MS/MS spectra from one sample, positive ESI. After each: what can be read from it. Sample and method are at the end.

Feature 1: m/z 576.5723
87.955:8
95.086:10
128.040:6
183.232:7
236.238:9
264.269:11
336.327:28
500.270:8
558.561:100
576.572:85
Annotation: Ion formula C38H74NO2+; adduct and structure open. Estimated probability 0.99.
Peak formulas, by exact mass: m/z 95.086 C7H11+; m/z 236.238 C16H30N+; m/z 264.269 C18H34N+; m/z 336.327 C22H42NO+; m/z 558.561 C38H72NO+; m/z 576.572 precursor

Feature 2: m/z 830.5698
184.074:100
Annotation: PC 40:8, C48H80NO8P, [M+H]+; phosphatidylcholine by its class-specific fragments. Sum composition; the individual chains are not resolved.
Peak formulas, by exact mass: m/z 184.074 C5H15NO4P+

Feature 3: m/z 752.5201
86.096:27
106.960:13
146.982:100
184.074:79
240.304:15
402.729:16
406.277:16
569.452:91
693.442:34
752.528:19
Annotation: C40H76NNaO8P+; most likely C40H76NO8P as [M+Na]+. No structure assigned. Estimated probability 0.95.
Peak formulas, by exact mass: m/z 86.096 C5H12N+; m/z 146.982 C2H5NaO4P+; m/z 569.452 C35H62NaO4+; m/z 752.528 precursor

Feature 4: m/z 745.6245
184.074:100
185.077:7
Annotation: Lipid SM 37:1;O2 (C42H85N2O6P, [M+H]+); chains and positions are not fixed. Estimated probability 1.00.
Peak formulas, by exact mass: m/z 184.074 C5H15NO4P+

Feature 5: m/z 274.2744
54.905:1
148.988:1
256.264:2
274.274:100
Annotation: Ion formula C16H36NO2+; adduct and structure open. Estimated probability 0.97.
Peak formulas, by exact mass: m/z 256.264 C16H34NO+; m/z 274.274 precursor

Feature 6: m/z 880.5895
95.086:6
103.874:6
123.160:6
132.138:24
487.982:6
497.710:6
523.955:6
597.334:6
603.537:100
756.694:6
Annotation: Best ion formula, uncertain: C45H87NO13P+. Another ion of the same compound would help confirm this. Estimated probability 0.51.
Peak formulas, by exact mass: m/z 95.086 C7H11+; m/z 603.537 C39H71O4+

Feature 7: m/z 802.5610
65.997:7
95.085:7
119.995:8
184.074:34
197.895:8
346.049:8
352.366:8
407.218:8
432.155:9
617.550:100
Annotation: Level 3: PS 37:2 | C43H80NO10P | [M+H]+.
Peak formulas, by exact mass: m/z 65.997 C3NO+; m/z 95.085 C7H11+; m/z 407.218 C19H36O7P+; m/z 617.550 C40H73O4+

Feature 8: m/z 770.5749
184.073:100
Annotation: Best ion formula, uncertain: C43H81NO8P+.
Peak formulas, by exact mass: m/z 184.073 C5H15NO4P+

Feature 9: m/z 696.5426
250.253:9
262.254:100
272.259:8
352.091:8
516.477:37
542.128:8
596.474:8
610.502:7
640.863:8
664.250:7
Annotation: C40H74NO8+; most likely C40H73NO8 as [M+H]+. No structure assigned. Estimated probability 0.96.
Peak formulas, by exact mass: m/z 250.253 C17H32N+; m/z 262.254 C18H32N+; m/z 272.259 C16H34NO2+; m/z 516.477 C34H62NO2+; m/z 610.502 C36H68NO6+

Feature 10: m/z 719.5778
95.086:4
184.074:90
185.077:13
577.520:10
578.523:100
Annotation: No confident match or formula.

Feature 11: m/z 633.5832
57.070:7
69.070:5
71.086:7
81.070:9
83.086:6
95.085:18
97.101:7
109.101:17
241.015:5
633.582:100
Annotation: Best ion formula, uncertain: C41H77O4+. Estimated probability 0.81.
Peak formulas, by exact mass: m/z 57.070 C4H9+; m/z 69.070 C5H9+; m/z 71.086 C5H11+; m/z 81.070 C6H9+; m/z 83.086 C6H11+; m/z 95.085 C7H11+; m/z 97.101 C7H13+; m/z 109.101 C8H13+; m/z 633.582 precursor

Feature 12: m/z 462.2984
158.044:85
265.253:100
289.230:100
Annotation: Ion formula C23H45NO6P+; adduct and structure open. Another ion of the same compound would help confirm this. Estimated probability 0.92.
Peak formulas, by exact mass: m/z 265.253 C18H33O+

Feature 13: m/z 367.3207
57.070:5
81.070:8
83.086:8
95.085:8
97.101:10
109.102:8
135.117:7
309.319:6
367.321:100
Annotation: Best ion formula, uncertain: C23H43O3+. Estimated probability 0.60.
Peak formulas, by exact mass: m/z 57.070 C4H9+; m/z 81.070 C6H9+; m/z 83.086 C6H11+; m/z 95.085 C7H11+; m/z 97.101 C7H13+; m/z 109.102 C8H13+; m/z 135.117 C10H15+; m/z 367.321 precursor

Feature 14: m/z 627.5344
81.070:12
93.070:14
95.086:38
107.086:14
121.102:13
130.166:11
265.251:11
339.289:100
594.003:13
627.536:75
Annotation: Ion formula C39H72NaO4+; adduct and structure open. Another ion of the same compound would help confirm this. Estimated probability 0.97.
Peak formulas, by exact mass: m/z 81.070 C6H9+; m/z 93.070 C7H9+; m/z 95.086 C7H11+; m/z 107.086 C8H11+; m/z 121.102 C9H13+; m/z 265.251 C16H34NaO+; m/z 339.289 C21H39O3+; m/z 627.536 precursor

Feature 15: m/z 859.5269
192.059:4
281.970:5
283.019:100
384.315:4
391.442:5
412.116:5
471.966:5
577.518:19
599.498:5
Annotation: C43H81NaO13P+; most likely C43H81O13P as [M+Na]+. No structure assigned. Likely class: Glycerophospholipids. Estimated probability 0.93.
Peak formulas, by exact mass: m/z 283.019 C6H13NaO9P+

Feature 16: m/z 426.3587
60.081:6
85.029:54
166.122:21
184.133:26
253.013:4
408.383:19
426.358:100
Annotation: Ion formula C25H48NO4+; adduct and structure open. Estimated probability 0.95.
Peak formulas, by exact mass: m/z 60.081 C3H10N+; m/z 85.029 C4H5O2+; m/z 166.122 C10H16NO+; m/z 184.133 C10H18NO2+; m/z 426.358 precursor

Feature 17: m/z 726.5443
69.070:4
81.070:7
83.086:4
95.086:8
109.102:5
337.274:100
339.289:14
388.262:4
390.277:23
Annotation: C41H77NO7P+; most likely C41H76NO7P as [M+H]+. No structure assigned. Estimated probability 0.99.
Peak formulas, by exact mass: m/z 69.070 C5H9+; m/z 81.070 C6H9+; m/z 83.086 C6H11+; m/z 95.086 C7H11+; m/z 109.102 C8H13+; m/z 337.274 C21H37O3+; m/z 339.289 C21H39O3+; m/z 388.262 C20H39NO4P+; m/z 390.277 C20H41NO4P+

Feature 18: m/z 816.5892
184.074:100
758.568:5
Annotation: C48H83NO7P+; most likely C48H82NO7P as [M+H]+. No structure assigned. Estimated probability 0.94.
Peak formulas, by exact mass: m/z 184.074 C5H15NO4P+

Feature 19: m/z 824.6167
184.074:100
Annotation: Ion formula C47H87NO8P+; adduct and structure open. Likely class: Glycerophospholipids. Estimated probability 0.99.
Peak formulas, by exact mass: m/z 184.074 C5H15NO4P+

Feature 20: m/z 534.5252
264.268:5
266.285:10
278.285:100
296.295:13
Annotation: Ion formula C35H68NO2+; adduct and structure open. Estimated probability 1.00.
Peak formulas, by exact mass: m/z 264.268 C18H34N+; m/z 266.285 C18H36N+; m/z 278.285 C19H36N+; m/z 296.295 C19H38NO+

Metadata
Organism or sample type: Homo sapiens
Mass spectrometer: Thermo Q Exactive Orbitrap
Study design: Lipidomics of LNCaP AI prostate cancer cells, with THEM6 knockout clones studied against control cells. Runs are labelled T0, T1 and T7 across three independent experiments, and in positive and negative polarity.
Sample: method: positive polarity, reversed-phase C18; strain: LNCaP AI; material: LNCaP AI cells; extract: butanol-methanol (1:1); chromatography: Reversed phase; Acquity CSH C18 (100 x 2.1mm, 1.7um)
Study: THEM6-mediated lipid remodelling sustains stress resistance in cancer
